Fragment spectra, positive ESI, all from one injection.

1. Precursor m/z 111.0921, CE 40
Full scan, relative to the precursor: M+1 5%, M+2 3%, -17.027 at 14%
58.0659 <100.00>(C3H8N+ (C3H3N lost)) 111.0920 <29.57>(C6H11N2+ (precursor)) 67.0550 <22.14>(C5H7+ (CH4N2 lost)) 55.0300 <13.72>(C2H3N2+ (C4H8 lost)) 94.0658 <12.93>(C6H8N+ (NH3 lost)) 84.0813 <11.27>(C5H10N+ (HCN lost)) 70.0659 <4.46>(C4H8N+ (C2H3N lost)) 69.0707 <2.83> 95.0495 <2.52> 56.0502 <2.21>
88.0050 <2.04>
Result: The ion is C6H11N2+. Eluted at 11.6 min.

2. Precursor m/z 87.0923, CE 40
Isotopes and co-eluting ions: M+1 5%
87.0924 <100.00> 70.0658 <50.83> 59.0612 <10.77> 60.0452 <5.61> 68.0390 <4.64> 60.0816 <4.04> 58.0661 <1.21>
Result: Not annotated. Eluted at 11.6 min.

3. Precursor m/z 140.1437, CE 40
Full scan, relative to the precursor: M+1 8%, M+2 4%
140.1438 <100.00>(C9H18N+ (precursor)) 96.0813 <24.49>(C6H10N+ (C3H8 lost)) 100.1127 <13.81>(C6H14N+ (C3H4 lost)) 111.1045 <8.28> 55.0551 <5.97>(C4H7+ (C5H11N lost)) 138.1278 <5.46> 58.0295 <4.46> 58.0659 <4.12>(C3H8N+ (C6H10 lost)) 84.0813 <3.36>(C5H10N+ (C4H8 lost)) 69.0706 <3.20>(C5H9+ (C4H9N lost))
56.0503 <3.05>(C3H6N+ (C6H12 lost)) 98.0969 <2.97>(C6H12N+ (C3H6 lost)) 110.0966 <2.92>(C7H12N+ (C2H6 lost)) 83.0860 <2.51>(C6H11+ (C3H7N lost))
Result: The ion is C9H18N+. Eluted at 11.7 min.

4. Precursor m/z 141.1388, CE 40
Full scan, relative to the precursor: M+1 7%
58.0659 <100.00>(C3H8N+ (C5H9N lost)) 141.1386 <26.64>(C8H17N2+ (precursor)) 55.0551 <25.39>(C4H7+ (C4H10N2 lost)) 100.1125 <15.45>(C6H14N+ (C2H3N lost)) 72.0815 <6.76>(C4H10N+ (C4H7N lost)) 69.0706 <5.57>(C5H9+ (C3H8N2 lost)) 97.1016 <4.03>(C7H13+ (CH4N2 lost)) 86.0972 <2.30>
Result: C8H17N2+; most likely C8H16N2 as [M+H]+. No structure assigned. Eluted at 11.7 min.

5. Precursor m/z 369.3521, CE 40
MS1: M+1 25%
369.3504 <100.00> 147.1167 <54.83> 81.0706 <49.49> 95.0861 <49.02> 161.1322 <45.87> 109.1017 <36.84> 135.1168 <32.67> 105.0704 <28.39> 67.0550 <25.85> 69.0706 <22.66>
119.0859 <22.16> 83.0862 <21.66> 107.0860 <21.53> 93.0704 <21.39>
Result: No annotation. Eluted at 11.7 min.

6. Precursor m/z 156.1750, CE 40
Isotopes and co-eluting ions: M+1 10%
156.1751 <100.00>(C10H22N+ (precursor)) 58.0659 <16.54>(C3H8N+ (C7H14 lost)) 55.0551 <8.62>(C4H7+ (C6H15N lost)) 72.0816 <7.95>(C4H10N+ (C6H12 lost)) 69.0706 <7.31>(C5H9+ (C5H13N lost)) 74.0973 <4.83>(C4H12N+ (C6H10 lost)) 83.0862 <3.15>(C6H11+ (C4H11N lost)) 86.0969 <1.92>(C5H12N+ (C5H10 lost)) 112.1122 <1.44>(C7H14N+ (C3H8 lost)) 100.1125 <0.79>(C6H14N+ (C4H8 lost))
139.0741 <0.69> 84.0813 <0.68>(C5H10N+ (C5H12 lost)) 114.0665 <0.62> 98.0480 <0.61>
Result: The ion is C10H22N+. Eluted at 11.7 min.

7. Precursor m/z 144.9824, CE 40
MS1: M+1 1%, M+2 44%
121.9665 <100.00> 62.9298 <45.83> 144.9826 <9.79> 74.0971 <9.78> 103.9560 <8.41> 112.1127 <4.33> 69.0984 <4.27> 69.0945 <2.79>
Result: No annotation. Eluted at 11.7 min.

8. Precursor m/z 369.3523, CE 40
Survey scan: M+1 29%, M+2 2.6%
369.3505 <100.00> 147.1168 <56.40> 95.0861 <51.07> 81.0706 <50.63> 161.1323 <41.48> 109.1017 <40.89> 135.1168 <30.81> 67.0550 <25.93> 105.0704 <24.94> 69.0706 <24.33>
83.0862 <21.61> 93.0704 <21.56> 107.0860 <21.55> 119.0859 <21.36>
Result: Not annotated. Eluted at 11.8 min.

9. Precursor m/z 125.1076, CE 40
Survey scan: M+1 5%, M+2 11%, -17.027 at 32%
58.0659 <100.00>(C3H8N+ (C4H5N lost)) 84.0814 <54.05>(C5H10N+ (C2H3N lost)) 125.1076 <34.18>(C7H13N2+ (precursor)) 109.0514 <32.62> 55.0551 <14.77>(C4H7+ (C3H6N2 lost)) 69.0707 <13.83>(C5H9+ (C2H4N2 lost)) 56.0504 <13.66>(C3H6N+ (C4H7N lost)) 55.0299 <11.38>(C2H3N2+ (C5H10 lost)) 81.0705 <8.65>(C6H9+ (CH4N2 lost)) 70.0658 <6.13>(C4H8N+ (C3H5N lost))
97.0889 <5.77> 69.0454 <5.74>(C3H5N2+ (C4H8 lost)) 98.0970 <5.45>(C6H12N+ (HCN lost)) 82.0660 <4.18>(C5H8N+ (C2H5N lost))
Result: The ion is C7H13N2+. Eluted at 11.9 min.

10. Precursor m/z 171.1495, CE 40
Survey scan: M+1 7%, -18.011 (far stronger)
171.1494 <100.00>(C9H19N2O+ (precursor)) 100.1126 <81.25>(C6H14N+ (C3H5NO lost)) 72.0451 <73.19>(C3H6NO+ (C6H13N lost)) 89.0715 <64.94>(C3H9N2O+ (C6H10 lost)) 55.0551 <34.55>(C4H7+ (C5H12N2O lost)) 83.0862 <27.42>(C6H11+ (C3H8N2O lost)) 126.0915 <24.78>(C7H12NO+ (C2H7N lost)) 58.0659 <13.95>(C3H8N+ (C6H11NO lost)) 117.1028 <9.77>(C5H13N2O+ (C4H6 lost)) 69.0705 <3.83>(C5H9+ (C4H10N2O lost))
112.1127 <3.39>(C7H14N+ (C2H5NO lost)) 101.1156 <2.88> 57.0704 <2.47> 67.0548 <1.74>
Result: C9H19N2O+; most likely C9H18N2O as [M+H]+. No structure assigned. Eluted at 11.9 min.

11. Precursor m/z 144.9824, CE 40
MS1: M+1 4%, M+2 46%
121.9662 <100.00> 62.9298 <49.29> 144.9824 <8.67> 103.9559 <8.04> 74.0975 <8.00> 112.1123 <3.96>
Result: No confident match or formula. Eluted at 12.0 min.

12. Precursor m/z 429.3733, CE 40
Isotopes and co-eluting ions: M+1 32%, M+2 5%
429.3736 <100.00>(C29H49O2+ (precursor)) 81.0706 <19.98>(C6H9+) 95.0861 <17.04>(C7H11+) 69.0706 <9.73>(C5H9+) 175.1121 <6.66>(C12H15O+) 57.0707 <6.63>(C4H9+) 109.1017 <6.41>(C8H13+) 107.0861 <6.24>(C8H11+) 165.0909 <5.98>(C10H13O2+) 411.3646 <5.75>(C29H47O+ (H2O lost))
93.0704 <5.67>(C7H9+) 159.1171 <5.60>(C12H15+) 157.1012 <5.20>(C12H13+) 67.0551 <5.14>(C5H7+)
Result: C29H49O2+; most likely C29H48O2 as [M+H]+. No structure assigned. Eluted at 12.0 min.
Structure candidates for C29H48O2 [M+H]+, most likely first: CCC(CCC(C)C1CCC2C3C(=O)C=C4CC(O)CCC4(C)C3CCC12C)C(C)C, p=46%; Stigmastane-3,6-dione, CCC(CCC(C)C1CCC2C3CC(=O)C4CC(=O)CCC4(C)C3CCC12C)C(C)C, p=8%; CCC(CCC(C)C1CCC2C3C(C=O)=C4CC(O)CCC4(C)C3CCC12C)C(C)C, p=4%; CCC(CCC(C)C1CCC2C3C(=O)C(=O)C4CCCCC4(C)C3CCC12C)C(C)C, p=3%; none of these, p=39%

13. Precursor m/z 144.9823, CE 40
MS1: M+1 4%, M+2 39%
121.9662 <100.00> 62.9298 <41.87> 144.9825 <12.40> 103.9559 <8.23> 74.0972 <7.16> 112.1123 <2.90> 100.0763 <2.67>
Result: Unassigned. Eluted at 12.1 min.

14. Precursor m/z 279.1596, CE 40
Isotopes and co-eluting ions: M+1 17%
149.0235 <100.00>(C8H5O3+ (C8H18O lost)) 57.0707 <8.90>(C4H9+) 121.0288 <3.34> 67.0551 <2.46> 95.0859 <2.45> 81.0708 <2.36>
Result: The ion is C16H23O4+. Eluted at 12.2 min.

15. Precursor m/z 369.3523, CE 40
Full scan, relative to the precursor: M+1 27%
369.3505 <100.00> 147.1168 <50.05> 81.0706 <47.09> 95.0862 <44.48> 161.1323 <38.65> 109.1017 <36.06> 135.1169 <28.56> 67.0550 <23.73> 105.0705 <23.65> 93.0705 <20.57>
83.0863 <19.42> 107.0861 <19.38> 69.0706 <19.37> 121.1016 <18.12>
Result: Not annotated. Eluted at 12.3 min.

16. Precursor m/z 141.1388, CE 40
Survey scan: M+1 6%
58.0661 <100.00>(C3H8N+ (C5H9N lost)) 141.1386 <26.66>(C8H17N2+ (precursor)) 55.0551 <24.27>(C4H7+ (C4H10N2 lost)) 100.1125 <16.50>(C6H14N+ (C2H3N lost)) 72.0815 <6.52>(C4H10N+ (C4H7N lost)) 69.0708 <5.32>(C5H9+ (C3H8N2 lost)) 97.1016 <3.65> 86.0971 <2.40>
Result: C8H17N2+; most likely C8H16N2 as [M+H]+. No structure assigned. Eluted at 12.4 min.

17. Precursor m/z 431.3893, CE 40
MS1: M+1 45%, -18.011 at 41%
413.3782 <100.00>(C29H49O+ (H2O lost)) 395.3665 <81.98> 95.0861 <54.25>(C7H11+) 81.0705 <51.90>(C6H9+) 159.1171 <43.97>(C12H15+) 69.0707 <39.50>(C5H9+) 57.0707 <36.72>(C4H9+) 105.0703 <31.49>(C8H9+) 71.0863 <26.88>(C5H11+) 431.3899 <26.22>(C29H51O2+ (precursor))
93.0703 <26.15>(C7H9+) 167.0702 <24.96> 109.1016 <24.17>(C8H13+) 133.1017 <22.92>(C10H13+)
Result: C29H51O2+; most likely C29H50O2 as [M+H]+. No structure assigned. Eluted at 12.4 min.
Structure candidates for C29H50O2 [M+H]+, most likely first: Stigmast-4-ene-3,6-diol, CCC(CCC(C)C1CCC2C3CC(O)C4=CC(O)CCC4(C)C3CCC12C)C(C)C, p=19%; CCC(CCC(C)C1CCC2C3CC4OC45CC(O)CCC5(C)C3CCC12C)C(C)C, p=4%; 24-Ethylcholest-14-ene-3,16-diol, CCC(CCC(C)C1C(O)C=C2C3CCC4CC(O)CCC4(C)C3CCC21C)C(C)C, p=4%; none of these, p=73%

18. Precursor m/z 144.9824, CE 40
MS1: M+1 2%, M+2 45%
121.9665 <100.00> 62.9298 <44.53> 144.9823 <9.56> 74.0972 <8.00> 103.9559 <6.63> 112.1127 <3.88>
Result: Not annotated. Eluted at 12.5 min.

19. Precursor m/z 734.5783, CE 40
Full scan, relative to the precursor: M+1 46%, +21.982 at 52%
60.0453 <100.00>(C2H6NO+) 554.5163 <85.01>(C34H68NO4+ (C6H12O6 lost)) 282.2785 <64.94> 572.5271 <37.55>(C34H70NO5+ (C6H10O5 lost)) 264.2690 <37.30>(C18H34N+) 86.0607 <18.66>(C4H8NO+) 300.2905 <14.47>(C18H38NO2+) 69.0708 <13.96>(C5H9+) 55.0551 <12.79>(C4H7+) 536.5045 <12.52>(C34H66NO3+ (C6H14O7 lost))
95.0862 <11.49>(C7H11+) 81.0706 <11.33>(C6H9+) 57.0708 <10.46>(C4H9+) 67.0550 <10.03>(C5H7+)
Result: C40H80NO10+; most likely C40H79NO10 as [M+H]+. No structure assigned. Eluted at 12.6 min.

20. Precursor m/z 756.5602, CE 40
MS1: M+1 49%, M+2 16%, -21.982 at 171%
756.5604 <100.00>(C40H79NNaO10+ (precursor)) 502.3354 <7.35>(C24H49NNaO8+) 84.0633 <5.76> 84.0575 <1.53> 594.5094 <1.48>(C34H69NNaO5+ (C6H10O5 lost)) 576.4959 <1.37>(C34H67NNaO4+ (C6H12O6 lost)) 100.1127 <1.19>(C6H14N+) 512.3213 <1.19>(C25H47NNaO8+) 203.0527 <1.11>(C6H12NaO6+) 189.1372 <0.79>
307.2601 <0.69> 60.0451 <0.66>(C2H6NO+) 469.3136 <0.63>(C24H46NaO7+)
Result: C40H79NNaO10+; most likely C40H79NO10 as [M+Na]+. No structure assigned. Eluted at 12.6 min.

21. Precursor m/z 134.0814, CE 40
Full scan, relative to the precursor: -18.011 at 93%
73.0292 <100.00>(C3H5O2+ (C2H7NO lost)) 88.0762 <62.01>(C4H10NO+ (CH2O2 lost)) 70.0658 <39.28>(C4H8N+ (CH2O2 + H2O lost)) 134.0808 <9.96>(C5H12NO3+ (precursor)) 109.0515 <2.53> 91.0550 <2.45> 116.0707 <2.40>
Result: C5H12NO3+; most likely C5H11NO3 as [M+H]+. No structure assigned. Class: Carboxylic acids and derivatives. Eluted at 12.6 min.

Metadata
Organism or sample type: Mus musculus
MS platform: ABI Sciex 5600 TripleTOF
Sample metadata: material: Feces; treatment: ovariectomy plus saline injection; sample source: feces; chromatography: Reversed phase; ACQUITY UPLC BEH C18 (100 x 2.1mm,1.7um)
Study: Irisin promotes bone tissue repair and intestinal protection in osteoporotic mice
